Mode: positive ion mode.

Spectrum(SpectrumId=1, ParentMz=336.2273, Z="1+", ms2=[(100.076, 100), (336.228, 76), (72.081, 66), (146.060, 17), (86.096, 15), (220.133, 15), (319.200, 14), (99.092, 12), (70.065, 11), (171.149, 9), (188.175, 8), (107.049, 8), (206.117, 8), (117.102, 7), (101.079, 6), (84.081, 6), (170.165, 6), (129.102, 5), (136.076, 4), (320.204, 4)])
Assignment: Likely formula C18H29N3O3 ([M+H]+, ion C18H30N3O3+). Retention time: 1.5 min.
Annotated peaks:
- 70.065: C4H8N+
- 72.081: C4H10N+
- 84.081: C5H10N+
- 86.096: C5H12N+
- 99.092: C5H11N2+
- 100.076: C5H10NO+
- 107.049: C7H7O+
- 117.102: C5H13N2O+
- 129.102: C6H13N2O+
- 136.076: C8H10NO+
- 146.060: C9H8NO+
- 170.165: C9H20N3+
- 171.149: C9H19N2O+
- 188.175: C9H22N3O+
- 206.117: C12H16NO2+
- 220.133: C13H18NO2+
- 319.200: C18H27N2O3+ (loss of NH3)
- 336.228: C18H30N3O3+ (precursor)

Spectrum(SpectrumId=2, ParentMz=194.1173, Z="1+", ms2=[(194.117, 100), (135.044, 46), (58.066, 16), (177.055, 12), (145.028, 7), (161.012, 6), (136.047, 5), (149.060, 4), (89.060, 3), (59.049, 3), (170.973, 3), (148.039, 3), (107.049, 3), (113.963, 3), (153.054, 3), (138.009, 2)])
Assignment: Ion formula C11H16NO2+; adduct and structure open. Retention time: 1.6 min.
Annotated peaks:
- 58.066: C3H8N+
- 59.049: C3H7O+
- 107.049: C7H7O+ (loss of C4H9NO)
- 135.044: C8H7O2+ (loss of C3H9N)
- 149.060: C9H9O2+ (loss of C2H7N)
- 194.117: C11H16NO2+ (precursor)
Chance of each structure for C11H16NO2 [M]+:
- (4-carboxyphenyl)methyl-trimethylazanium, C[N+](C)(C)Cc1ccc(C(=O)O)cc1 (0.15)
- something else (0.85)

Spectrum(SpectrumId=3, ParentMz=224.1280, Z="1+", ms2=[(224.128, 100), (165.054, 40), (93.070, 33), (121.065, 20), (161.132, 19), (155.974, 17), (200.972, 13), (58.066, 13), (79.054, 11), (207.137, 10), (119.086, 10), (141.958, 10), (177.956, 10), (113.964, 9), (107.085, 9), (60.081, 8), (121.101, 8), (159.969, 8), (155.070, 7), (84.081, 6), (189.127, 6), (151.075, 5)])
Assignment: Ion formula C12H18NO3+; adduct and structure open. Retention time: 1.7 min.
Annotated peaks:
- 58.066: C3H8N+
- 60.081: C3H10N+
- 79.054: C6H7+
- 84.081: C5H10N+
- 93.070: C7H9+
- 107.085: C8H11+
- 119.086: C9H11+
- 121.065: C8H9O+
- 151.075: C9H11O2+ (loss of C3H7NO)
- 155.070: C8H11O3+ (loss of C4H7N)
- 165.054: C9H9O3+ (loss of C3H9N)
- 224.128: C12H18NO3+ (precursor)

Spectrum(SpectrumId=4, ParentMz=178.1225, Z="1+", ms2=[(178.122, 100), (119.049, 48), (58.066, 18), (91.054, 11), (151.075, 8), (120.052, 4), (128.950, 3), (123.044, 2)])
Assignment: Ion formula C11H16NO+; adduct and structure open. Retention time: 1.9 min.
Annotated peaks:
- 58.066: C3H8N+
- 91.054: C7H7+ (loss of C4H9NO)
- 119.049: C8H7O+ (loss of C3H9N)
- 178.122: C11H16NO+ (precursor)
Chance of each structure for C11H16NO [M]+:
- (3-formylphenyl)methyl-trimethylazanium, C[N+](C)(C)Cc1cccc(C=O)c1 (0.34)
- (2-formylphenyl)methyl-trimethylazanium, C[N+](C)(C)Cc1ccccc1C=O (0.27)
- trimethyl(phenacyl)azanium, C[N+](C)(C)CC(=O)c1ccccc1 (0.16)
- (4-formylphenyl)methyl-trimethylazanium, C[N+](C)(C)Cc1ccc(C=O)cc1 (0.04)
- something else (0.19)

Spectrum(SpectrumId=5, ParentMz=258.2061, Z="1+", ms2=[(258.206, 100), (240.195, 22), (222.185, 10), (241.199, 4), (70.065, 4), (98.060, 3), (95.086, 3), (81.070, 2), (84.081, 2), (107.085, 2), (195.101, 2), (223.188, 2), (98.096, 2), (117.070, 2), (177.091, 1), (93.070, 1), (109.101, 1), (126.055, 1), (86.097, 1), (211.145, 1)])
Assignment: Likely formula C14H27NO3 ([M+H]+, ion C14H28NO3+). Retention time: 2.1 min.
Annotated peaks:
- 70.065: C4H8N+
- 81.070: C6H9+
- 84.081: C5H10N+
- 86.097: C5H12N+
- 93.070: C7H9+
- 95.086: C7H11+
- 98.060: C5H8NO+
- 98.096: C6H12N+
- 107.085: C8H11+
- 109.101: C8H13+
- 117.070: C9H9+
- 126.055: C6H8NO2+
- 222.185: C14H24NO+ (loss of 2 H2O)
- 240.195: C14H26NO2+ (loss of H2O)
- 258.206: C14H28NO3+ (precursor)
Chance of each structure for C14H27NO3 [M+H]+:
- CC1NC(CCCCCCCC(=O)O)CCC1O (0.20)
- something else (0.80)

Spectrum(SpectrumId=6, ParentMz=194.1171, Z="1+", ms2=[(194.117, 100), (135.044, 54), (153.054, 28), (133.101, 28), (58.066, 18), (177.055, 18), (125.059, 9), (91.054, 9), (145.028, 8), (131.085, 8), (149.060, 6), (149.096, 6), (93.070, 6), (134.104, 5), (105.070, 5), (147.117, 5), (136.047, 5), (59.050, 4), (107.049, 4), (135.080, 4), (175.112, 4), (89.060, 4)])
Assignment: Ion formula C11H16NO2+; adduct and structure open. Retention time: 2.1 min.
Annotated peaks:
- 58.066: C3H8N+
- 59.050: C3H7O+
- 91.054: C7H7+
- 93.070: C7H9+
- 105.070: C8H9+ (loss of C3H7NO2)
- 107.049: C7H7O+ (loss of C4H9NO)
- 125.059: C7H9O2+ (loss of C4H7N)
- 131.085: C10H11+ (loss of CH5NO2)
- 133.101: C10H13+ (loss of CH3NO2)
- 135.044: C8H7O2+ (loss of C3H9N)
- 135.080: C9H11O+ (loss of C2H5NO)
- 149.060: C9H9O2+ (loss of C2H7N)
- 149.096: C10H13O+ (loss of CH3NO)
- 194.117: C11H16NO2+ (precursor)

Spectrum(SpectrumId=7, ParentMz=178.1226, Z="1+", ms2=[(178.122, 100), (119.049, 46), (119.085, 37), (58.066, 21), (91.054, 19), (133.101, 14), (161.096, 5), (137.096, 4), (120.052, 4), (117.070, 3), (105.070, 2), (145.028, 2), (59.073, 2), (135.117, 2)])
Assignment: Ion formula C11H16NO+; adduct and structure open. Retention time: 2.2 min.
Annotated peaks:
- 58.066: C3H8N+
- 91.054: C7H7+ (loss of C4H9NO)
- 105.070: C8H9+ (loss of C3H7NO)
- 117.070: C9H9+ (loss of C2H7NO)
- 119.049: C8H7O+ (loss of C3H9N)
- 119.085: C9H11+ (loss of C2H5NO)
- 133.101: C10H13+ (loss of CH3NO)
- 135.117: C10H15+ (loss of HNCO)
- 137.096: C9H13O+ (loss of C2H3N)
- 161.096: C11H13O+ (loss of NH3)
- 178.122: C11H16NO+ (precursor)
Chance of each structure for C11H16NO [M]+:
- (3-formylphenyl)methyl-trimethylazanium, C[N+](C)(C)Cc1cccc(C=O)c1 (0.08)
- (2-formylphenyl)methyl-trimethylazanium, C[N+](C)(C)Cc1ccccc1C=O (0.05)
- something else (0.87)

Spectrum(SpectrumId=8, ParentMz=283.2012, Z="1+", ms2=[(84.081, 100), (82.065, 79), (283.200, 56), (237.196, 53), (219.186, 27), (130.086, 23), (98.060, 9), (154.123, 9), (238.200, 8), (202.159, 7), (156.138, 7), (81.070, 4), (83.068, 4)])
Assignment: Ion formula C15H27N2O3+; adduct and structure open. Retention time: 2.5 min.
Annotated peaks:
- 81.070: C6H9+
- 82.065: C5H8N+
- 84.081: C5H10N+
- 98.060: C5H8NO+
- 130.086: C6H12NO2+
- 154.123: C9H16NO+
- 156.138: C9H18NO+
- 202.159: C14H20N+ (loss of CH7NO3)
- 219.186: C14H23N2+ (loss of CH2O2 + H2O)
- 237.196: C14H25N2O+ (loss of CH2O2)
- 283.200: C15H27N2O3+ (precursor)

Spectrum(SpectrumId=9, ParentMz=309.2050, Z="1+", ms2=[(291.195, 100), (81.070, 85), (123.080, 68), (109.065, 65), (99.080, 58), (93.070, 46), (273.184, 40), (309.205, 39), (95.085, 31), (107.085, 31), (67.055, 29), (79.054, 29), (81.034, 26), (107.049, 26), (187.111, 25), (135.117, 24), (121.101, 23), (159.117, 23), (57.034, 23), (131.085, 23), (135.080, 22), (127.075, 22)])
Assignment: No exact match. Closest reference: FA 18:3;O2 ([M+H-H2O]+ 293.2111), shifted by +15.9949 (+O). That gives C18H29O4+. Treat the relationship as a lead only. Retention time: 2.5 min.
Annotated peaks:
- 57.034: C3H5O+
- 67.055: C5H7+
- 79.054: C6H7+
- 81.034: C5H5O+
- 81.070: C6H9+
- 93.070: C7H9+
- 95.085: C7H11+
- 99.080: C6H11O+
- 107.049: C7H7O+
- 107.085: C8H11+
- 109.065: C7H9O+
- 123.080: C8H11O+
- 127.075: C7H11O2+
- 131.085: C10H11+
- 135.080: C9H11O+
- 135.117: C10H15+
- 159.117: C12H15+
- 291.195: C18H27O3+ (loss of H2O)
- 309.205: C18H29O4+ (precursor)

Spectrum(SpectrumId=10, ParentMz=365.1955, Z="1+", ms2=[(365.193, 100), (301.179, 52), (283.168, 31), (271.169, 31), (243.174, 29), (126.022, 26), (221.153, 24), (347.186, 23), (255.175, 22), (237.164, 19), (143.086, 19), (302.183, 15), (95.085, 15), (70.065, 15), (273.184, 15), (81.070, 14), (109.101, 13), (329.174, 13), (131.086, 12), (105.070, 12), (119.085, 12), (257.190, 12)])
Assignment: Formula only (level 4): C20H28O6, [M+H]+. Retention time: 2.7 min.
Annotated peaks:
- 81.070: C6H9+
- 95.085: C7H11+
- 105.070: C8H9+
- 109.101: C8H13+
- 119.085: C9H11+
- 131.086: C10H11+
- 143.086: C11H11+
- 221.153: C14H21O2+
- 237.164: C18H21+
- 243.174: C17H23O+
- 255.175: C18H23O+
- 257.190: C18H25O+
- 271.169: C18H23O2+ (loss of C2H6O4)
- 273.184: C18H25O2+ (loss of C2H4O4)
- 283.168: C19H23O2+ (loss of CH6O4)
- 301.179: C19H25O3+ (loss of CH2O2 + H2O)
- 329.174: C20H25O4+ (loss of 2 H2O)
- 347.186: C20H27O5+ (loss of H2O)
- 365.193: C20H29O6+ (precursor)

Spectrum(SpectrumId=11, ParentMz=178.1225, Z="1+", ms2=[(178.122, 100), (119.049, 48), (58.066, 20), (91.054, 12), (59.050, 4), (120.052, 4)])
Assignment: Ion formula C11H16NO+; adduct and structure open. Likely class: Benzene and substituted derivatives. Retention time: 2.9 min.
Annotated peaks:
- 58.066: C3H8N+
- 59.050: C3H7O+
- 91.054: C7H7+ (loss of C4H9NO)
- 119.049: C8H7O+ (loss of C3H9N)
- 178.122: C11H16NO+ (precursor)
Chance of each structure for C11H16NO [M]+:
- (3-formylphenyl)methyl-trimethylazanium, C[N+](C)(C)Cc1cccc(C=O)c1 (0.34)
- (2-formylphenyl)methyl-trimethylazanium, C[N+](C)(C)Cc1ccccc1C=O (0.27)
- trimethyl(phenacyl)azanium, C[N+](C)(C)CC(=O)c1ccccc1 (0.16)
- (4-formylphenyl)methyl-trimethylazanium, C[N+](C)(C)Cc1ccc(C=O)cc1 (0.04)
- something else (0.19)

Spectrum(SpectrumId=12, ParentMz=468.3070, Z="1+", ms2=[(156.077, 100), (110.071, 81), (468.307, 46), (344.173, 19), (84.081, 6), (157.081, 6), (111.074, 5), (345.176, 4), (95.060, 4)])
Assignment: Likely formula C24H41N3O6 ([M+H]+, ion C24H42N3O6+). Retention time: 3.0 min.
Annotated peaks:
- 84.081: C5H10N+
- 95.060: C5H7N2+
- 110.071: C5H8N3+
- 156.077: C6H10N3O2+
- 468.307: C24H42N3O6+ (precursor)

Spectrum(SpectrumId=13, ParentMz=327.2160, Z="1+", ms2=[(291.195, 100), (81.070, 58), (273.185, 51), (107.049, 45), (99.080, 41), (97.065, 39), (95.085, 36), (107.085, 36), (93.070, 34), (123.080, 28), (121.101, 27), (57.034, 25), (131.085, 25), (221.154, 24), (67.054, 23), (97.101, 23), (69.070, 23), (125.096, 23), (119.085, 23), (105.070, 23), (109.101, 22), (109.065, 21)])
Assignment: Ion formula C18H31O5+; adduct and structure open. Retention time: 3.0 min.
Annotated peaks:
- 57.034: C3H5O+
- 67.054: C5H7+
- 69.070: C5H9+
- 81.070: C6H9+
- 93.070: C7H9+
- 95.085: C7H11+
- 97.065: C6H9O+
- 97.101: C7H13+
- 99.080: C6H11O+
- 105.070: C8H9+
- 107.049: C7H7O+
- 107.085: C8H11+
- 109.065: C7H9O+
- 109.101: C8H13+
- 119.085: C9H11+
- 123.080: C8H11O+
- 125.096: C8H13O+
- 131.085: C10H11+
- 221.154: C14H21O2+
- 273.185: C18H25O2+ (loss of 3 H2O)
- 291.195: C18H27O3+ (loss of 2 H2O)

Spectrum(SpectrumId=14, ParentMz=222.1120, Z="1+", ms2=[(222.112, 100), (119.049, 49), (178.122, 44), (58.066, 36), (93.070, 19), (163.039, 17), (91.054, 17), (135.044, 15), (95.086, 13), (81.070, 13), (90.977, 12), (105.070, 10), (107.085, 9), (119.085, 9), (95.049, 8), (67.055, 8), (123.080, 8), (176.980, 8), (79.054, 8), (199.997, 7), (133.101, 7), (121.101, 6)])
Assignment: Ion formula C12H16NO3+; adduct and structure open. Retention time: 3.0 min.
Annotated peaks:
- 58.066: C3H8N+
- 67.055: C5H7+
- 79.054: C6H7+
- 81.070: C6H9+
- 91.054: C7H7+
- 93.070: C7H9+
- 95.049: C6H7O+
- 95.086: C7H11+
- 105.070: C8H9+
- 107.085: C8H11+
- 119.049: C8H7O+
- 119.085: C9H11+
- 123.080: C8H11O+ (loss of C4H5NO2)
- 133.101: C10H13+ (loss of C2H3NO3)
- 135.044: C8H7O2+ (loss of C4H9NO)
- 163.039: C9H7O3+ (loss of C3H9N)
- 178.122: C11H16NO+ (loss of CO2)
- 222.112: C12H16NO3+ (precursor)
Chance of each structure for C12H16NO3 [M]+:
- C[N+](C)(C)C(C(=O)O)C(=O)c1ccccc1 (in silico) (0.10)
- something else (0.90)

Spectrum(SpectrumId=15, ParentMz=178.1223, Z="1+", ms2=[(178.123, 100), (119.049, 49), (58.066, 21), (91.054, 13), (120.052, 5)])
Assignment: Ion formula C11H16NO+; adduct and structure open. Retention time: 3.0 min.
Annotated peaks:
- 58.066: C3H8N+
- 91.054: C7H7+ (loss of C4H9NO)
- 119.049: C8H7O+ (loss of C3H9N)
- 178.123: C11H16NO+ (precursor)
Chance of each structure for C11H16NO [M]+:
- (3-formylphenyl)methyl-trimethylazanium, C[N+](C)(C)Cc1cccc(C=O)c1 (0.18)
- (2-formylphenyl)methyl-trimethylazanium, C[N+](C)(C)Cc1ccccc1C=O (0.18)
- trimethyl(phenacyl)azanium, C[N+](C)(C)CC(=O)c1ccccc1 (0.16)
- (4-formylphenyl)methyl-trimethylazanium, C[N+](C)(C)Cc1ccc(C=O)cc1 (0.04)
- something else (0.44)

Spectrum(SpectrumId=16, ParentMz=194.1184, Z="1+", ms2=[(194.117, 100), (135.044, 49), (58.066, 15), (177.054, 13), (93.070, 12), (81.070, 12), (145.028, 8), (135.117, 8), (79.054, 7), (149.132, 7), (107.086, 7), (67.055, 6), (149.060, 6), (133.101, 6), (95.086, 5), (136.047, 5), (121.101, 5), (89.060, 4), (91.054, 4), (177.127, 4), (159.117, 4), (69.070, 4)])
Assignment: Ion formula C11H16NO2+; adduct and structure open. Retention time: 3.2 min.
Annotated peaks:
- 58.066: C3H8N+
- 67.055: C5H7+
- 69.070: C5H9+
- 79.054: C6H7+
- 81.070: C6H9+
- 91.054: C7H7+
- 93.070: C7H9+
- 95.086: C7H11+ (loss of C4H5NO2)
- 107.086: C8H11+ (loss of C3H5NO2)
- 133.101: C10H13+ (loss of CH3NO2)
- 135.044: C8H7O2+ (loss of C3H9N)
- 135.117: C10H15+ (loss of CHNO2)
- 149.060: C9H9O2+ (loss of C2H7N)
- 194.117: C11H16NO2+ (precursor)
Chance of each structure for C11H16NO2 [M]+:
- (4-carboxyphenyl)methyl-trimethylazanium, C[N+](C)(C)Cc1ccc(C(=O)O)cc1 (0.15)
- something else (0.85)

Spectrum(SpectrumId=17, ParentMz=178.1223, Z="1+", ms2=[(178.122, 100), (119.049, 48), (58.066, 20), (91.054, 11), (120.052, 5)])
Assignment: Ion formula C11H16NO+; adduct and structure open. Retention time: 3.2 min.
Annotated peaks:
- 58.066: C3H8N+
- 91.054: C7H7+ (loss of C4H9NO)
- 119.049: C8H7O+ (loss of C3H9N)
- 178.122: C11H16NO+ (precursor)
Chance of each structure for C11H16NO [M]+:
- (3-formylphenyl)methyl-trimethylazanium, C[N+](C)(C)Cc1cccc(C=O)c1 (0.34)
- (2-formylphenyl)methyl-trimethylazanium, C[N+](C)(C)Cc1ccccc1C=O (0.27)
- trimethyl(phenacyl)azanium, C[N+](C)(C)CC(=O)c1ccccc1 (0.16)
- (4-formylphenyl)methyl-trimethylazanium, C[N+](C)(C)Cc1ccc(C=O)cc1 (0.04)
- something else (0.19)

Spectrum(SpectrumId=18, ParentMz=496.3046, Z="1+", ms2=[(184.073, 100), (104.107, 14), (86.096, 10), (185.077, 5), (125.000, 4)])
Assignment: Lipid PC 15:0 (C23H46NO8P, [M+H]+); chains and positions are not fixed. Retention time: 3.3 min.
Annotated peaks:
- 86.096: C5H12N+
- 104.107: C5H14NO+
- 125.000: C2H6O4P+
- 184.073: C5H15NO4P+

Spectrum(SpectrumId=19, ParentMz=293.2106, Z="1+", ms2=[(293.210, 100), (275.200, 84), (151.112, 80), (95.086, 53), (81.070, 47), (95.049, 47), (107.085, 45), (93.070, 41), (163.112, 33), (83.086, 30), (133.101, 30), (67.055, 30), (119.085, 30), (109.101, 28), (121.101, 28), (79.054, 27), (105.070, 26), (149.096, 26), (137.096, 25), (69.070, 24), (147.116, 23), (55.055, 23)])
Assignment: Ion formula C18H29O3+; adduct and structure open. Retention time: 3.3 min.
Annotated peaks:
- 55.055: C4H7+
- 67.055: C5H7+
- 69.070: C5H9+
- 79.054: C6H7+
- 81.070: C6H9+
- 83.086: C6H11+
- 93.070: C7H9+
- 95.049: C6H7O+
- 95.086: C7H11+
- 105.070: C8H9+
- 107.085: C8H11+
- 109.101: C8H13+
- 119.085: C9H11+
- 133.101: C10H13+
- 137.096: C9H13O+
- 147.116: C11H15+
- 149.096: C10H13O+
- 151.112: C10H15O+
- 163.112: C11H15O+
- 275.200: C18H27O2+ (loss of H2O)
- 293.210: C18H29O3+ (precursor)

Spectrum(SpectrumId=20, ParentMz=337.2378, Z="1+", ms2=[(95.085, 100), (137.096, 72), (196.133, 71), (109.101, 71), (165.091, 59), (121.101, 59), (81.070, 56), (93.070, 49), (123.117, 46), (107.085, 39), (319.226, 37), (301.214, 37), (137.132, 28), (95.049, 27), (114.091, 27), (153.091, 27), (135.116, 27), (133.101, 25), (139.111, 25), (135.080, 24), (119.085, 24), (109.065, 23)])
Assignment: Ion formula C20H33O4+; adduct and structure open. Retention time: 3.3 min.
Annotated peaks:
- 81.070: C6H9+
- 93.070: C7H9+
- 95.049: C6H7O+
- 95.085: C7H11+
- 107.085: C8H11+
- 109.065: C7H9O+
- 109.101: C8H13+
- 119.085: C9H11+
- 123.117: C9H15+
- 133.101: C10H13+
- 135.080: C9H11O+
- 135.116: C10H15+
- 137.096: C9H13O+
- 137.132: C10H17+
- 139.111: C9H15O+
- 153.091: C9H13O2+
- 165.091: C10H13O2+
- 301.214: C20H29O2+ (loss of 2 H2O)
- 319.226: C20H31O3+ (loss of H2O)

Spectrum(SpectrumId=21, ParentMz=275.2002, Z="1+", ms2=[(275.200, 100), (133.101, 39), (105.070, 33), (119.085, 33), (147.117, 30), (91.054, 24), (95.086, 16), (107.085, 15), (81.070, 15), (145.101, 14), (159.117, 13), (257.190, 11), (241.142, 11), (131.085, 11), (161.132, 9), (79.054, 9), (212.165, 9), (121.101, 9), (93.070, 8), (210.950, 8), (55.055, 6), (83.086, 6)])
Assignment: The ion is best explained as C18H27O2+. Possibly an in-source product of scan 19. Retention time: 3.4 min.
Annotated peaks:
- 55.055: C4H7+
- 79.054: C6H7+
- 81.070: C6H9+
- 83.086: C6H11+
- 91.054: C7H7+
- 93.070: C7H9+
- 95.086: C7H11+
- 105.070: C8H9+
- 107.085: C8H11+
- 119.085: C9H11+
- 131.085: C10H11+
- 133.101: C10H13+
- 145.101: C11H13+
- 147.117: C11H15+
- 159.117: C12H15+
- 161.132: C12H17+
- 257.190: C18H25O+ (loss of H2O)
- 275.200: C18H27O2+ (precursor)

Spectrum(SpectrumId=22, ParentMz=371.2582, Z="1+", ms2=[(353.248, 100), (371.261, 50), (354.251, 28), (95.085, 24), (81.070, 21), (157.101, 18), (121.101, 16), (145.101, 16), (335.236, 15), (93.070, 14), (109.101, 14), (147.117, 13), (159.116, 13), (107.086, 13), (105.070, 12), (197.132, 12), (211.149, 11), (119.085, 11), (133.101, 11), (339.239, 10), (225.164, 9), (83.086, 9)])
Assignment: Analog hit: Muricholic acid | CC(CCC(=O)O)C1CCC2C3C(O)C(O)C4CC(O)CCC4(C)C3CCC12C | [M+H-2H2O]+ | delta -2.0157 | -H2. That gives C24H35O3+. The scaffold is a hypothesis. Retention time: 3.4 min.
Annotated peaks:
- 81.070: C6H9+
- 83.086: C6H11+
- 93.070: C7H9+
- 95.085: C7H11+
- 105.070: C8H9+
- 107.086: C8H11+
- 109.101: C8H13+
- 119.085: C9H11+
- 133.101: C10H13+
- 145.101: C11H13+
- 147.117: C11H15+
- 157.101: C12H13+
- 159.116: C12H15+
- 197.132: C15H17+
- 211.149: C16H19+
- 225.164: C17H21+
- 335.236: C24H31O+ (loss of 2 H2O)
- 353.248: C24H33O2+ (loss of H2O)
- 371.261: C24H35O3+ (precursor)

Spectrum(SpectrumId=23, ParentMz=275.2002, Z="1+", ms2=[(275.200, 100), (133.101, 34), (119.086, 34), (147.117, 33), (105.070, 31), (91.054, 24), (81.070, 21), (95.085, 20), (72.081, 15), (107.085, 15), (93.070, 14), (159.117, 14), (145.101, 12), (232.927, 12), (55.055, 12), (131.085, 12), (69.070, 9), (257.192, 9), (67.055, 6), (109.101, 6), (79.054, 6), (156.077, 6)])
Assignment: Ion formula C18H27O2+; adduct and structure open. Retention time: 3.5 min.
Annotated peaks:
- 55.055: C4H7+
- 67.055: C5H7+
- 69.070: C5H9+
- 79.054: C6H7+
- 81.070: C6H9+
- 91.054: C7H7+
- 93.070: C7H9+
- 95.085: C7H11+
- 105.070: C8H9+
- 107.085: C8H11+
- 109.101: C8H13+
- 119.086: C9H11+
- 131.085: C10H11+
- 133.101: C10H13+
- 145.101: C11H13+
- 147.117: C11H15+
- 159.117: C12H15+
- 275.200: C18H27O2+ (precursor)

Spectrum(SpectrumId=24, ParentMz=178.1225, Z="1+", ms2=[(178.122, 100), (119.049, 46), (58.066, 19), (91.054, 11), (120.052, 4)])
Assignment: Ion formula C11H16NO+; adduct and structure open. Retention time: 3.6 min.
Annotated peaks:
- 58.066: C3H8N+
- 91.054: C7H7+ (loss of C4H9NO)
- 119.049: C8H7O+ (loss of C3H9N)
- 178.122: C11H16NO+ (precursor)
Chance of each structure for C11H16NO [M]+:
- (3-formylphenyl)methyl-trimethylazanium, C[N+](C)(C)Cc1cccc(C=O)c1 (0.34)
- (2-formylphenyl)methyl-trimethylazanium, C[N+](C)(C)Cc1ccccc1C=O (0.27)
- trimethyl(phenacyl)azanium, C[N+](C)(C)CC(=O)c1ccccc1 (0.16)
- (4-formylphenyl)methyl-trimethylazanium, C[N+](C)(C)Cc1ccc(C=O)cc1 (0.04)
- something else (0.19)

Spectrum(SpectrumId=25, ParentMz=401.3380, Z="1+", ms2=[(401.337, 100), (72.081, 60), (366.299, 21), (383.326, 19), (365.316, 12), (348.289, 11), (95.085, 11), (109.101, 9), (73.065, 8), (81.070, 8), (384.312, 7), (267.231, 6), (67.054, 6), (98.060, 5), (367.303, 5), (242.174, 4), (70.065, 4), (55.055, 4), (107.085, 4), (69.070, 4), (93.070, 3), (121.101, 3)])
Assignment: Likely formula C22H44N2O4 ([M+H]+, ion C22H45N2O4+). Retention time: 3.6 min.
Annotated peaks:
- 55.055: C4H7+
- 67.054: C5H7+
- 69.070: C5H9+
- 70.065: C4H8N+
- 72.081: C4H10N+
- 73.065: C4H9O+
- 81.070: C6H9+
- 93.070: C7H9+
- 95.085: C7H11+
- 98.060: C5H8NO+
- 107.085: C8H11+
- 109.101: C8H13+
- 242.174: C13H24NO3+
- 267.231: C17H31O2+
- 348.289: C22H38NO2+ (loss of 2 H2O + NH3)
- 365.316: C22H41N2O2+ (loss of 2 H2O)
- 366.299: C22H40NO3+ (loss of H2O + NH3)
- 383.326: C22H43N2O3+ (loss of H2O)
- 384.312: C22H42NO4+ (loss of NH3)
- 401.337: C22H45N2O4+ (precursor)

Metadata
Sample origin: Mus musculus
Instrument: Q Exactive
Run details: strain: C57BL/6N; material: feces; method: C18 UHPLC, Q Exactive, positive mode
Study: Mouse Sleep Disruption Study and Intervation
